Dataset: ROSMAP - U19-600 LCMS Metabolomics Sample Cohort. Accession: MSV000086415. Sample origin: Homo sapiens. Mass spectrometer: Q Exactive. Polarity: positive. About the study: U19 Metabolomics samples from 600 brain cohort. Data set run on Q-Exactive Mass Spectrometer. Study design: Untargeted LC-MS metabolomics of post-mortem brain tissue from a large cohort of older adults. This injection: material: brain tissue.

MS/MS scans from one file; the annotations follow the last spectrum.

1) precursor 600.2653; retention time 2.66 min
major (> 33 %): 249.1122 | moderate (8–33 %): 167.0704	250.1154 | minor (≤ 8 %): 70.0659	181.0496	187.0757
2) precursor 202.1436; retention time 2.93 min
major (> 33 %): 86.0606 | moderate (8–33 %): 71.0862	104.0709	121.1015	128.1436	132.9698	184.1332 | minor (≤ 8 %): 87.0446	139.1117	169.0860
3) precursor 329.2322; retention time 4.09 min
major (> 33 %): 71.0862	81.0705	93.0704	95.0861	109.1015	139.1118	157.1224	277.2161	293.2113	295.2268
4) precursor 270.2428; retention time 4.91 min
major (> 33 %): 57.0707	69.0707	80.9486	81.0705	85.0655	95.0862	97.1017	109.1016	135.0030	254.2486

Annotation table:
1 (600.2653): Tentative: Lyoniresinol 9'-glucoside (C28H38O13, [M+NH4]+), COc1cc(C2c3c(cc(OC)c(O)c3OC)CC(CO)C2COC2OC(CO)C(O)C(O)C2O)cc(OC)c1O, or a close isomer. The isomer COc1cc(C2c3cc(OC)c(OC4OC(CO)C(O)C(O)C4O)c(OC)c3CC(CO)C2CO)cc(OC)c1O fits about as well.
Fragment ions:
- m/z 249.1122 C14H17O4+
- m/z 187.0757 C12H11O2+
- m/z 167.0704 C9H11O3+
2 (202.1436): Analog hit: Val-C6:0 | CCCCCC(=O)NC(C(=O)O)C(C)C | [M+H]+ | delta -14.0157 | -CH2. Formula C10H19NO3, [M+H]+. The formula is firmer than the structure.
Fragment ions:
- m/z 184.1332 C10H18NO2+ loss of H2O
- m/z 139.1117 C9H15O+ loss of CH5NO2
- m/z 121.1015 C9H13+ loss of CH7NO3
- m/z 104.0709 C4H10NO2+ loss of C6H10O
- m/z 87.0446 C4H7O2+ loss of C6H13NO
- m/z 86.0606 C4H8NO+ loss of C6H12O2
3 (329.2322): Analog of FA 18:3;O; mass difference +34.0055, +H2O2. Ion C18H33O5+, neutral C18H32O5. Treat the relationship as a lead only.
Fragment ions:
- m/z 157.1224 C9H17O2+ loss of C9H16O3
- m/z 109.1015 C8H13+
- m/z 95.0861 C7H11+
- m/z 93.0704 C7H9+
- m/z 81.0705 C6H9+
- m/z 71.0862 C5H11+
4 (270.2428): Ion formula C16H32NO2+; adduct and structure open.
Ranked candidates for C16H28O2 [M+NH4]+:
- 3-Methyl-6-isopropenyl-9-decen-1-yl acetate, C=CCCC(CCC(C)CCOC(C)=O)C(=C)C, p=0.07
- tetradec-9-ynyl acetate, CCCCC#CCCCCCCCCOC(C)=O, p=0.05
- not listed, p=0.88
Fragment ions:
- m/z 109.1016 C8H13+ loss of C8H19NO2
- m/z 97.1017 C7H13+ loss of C9H19NO2
- m/z 95.0862 C7H11+ loss of C9H21NO2
- m/z 85.0655 C5H9O+ loss of C11H23NO
- m/z 81.0705 C6H9+ loss of C10H23NO2
- m/z 69.0707 C5H9+
- m/z 57.0707 C4H9+
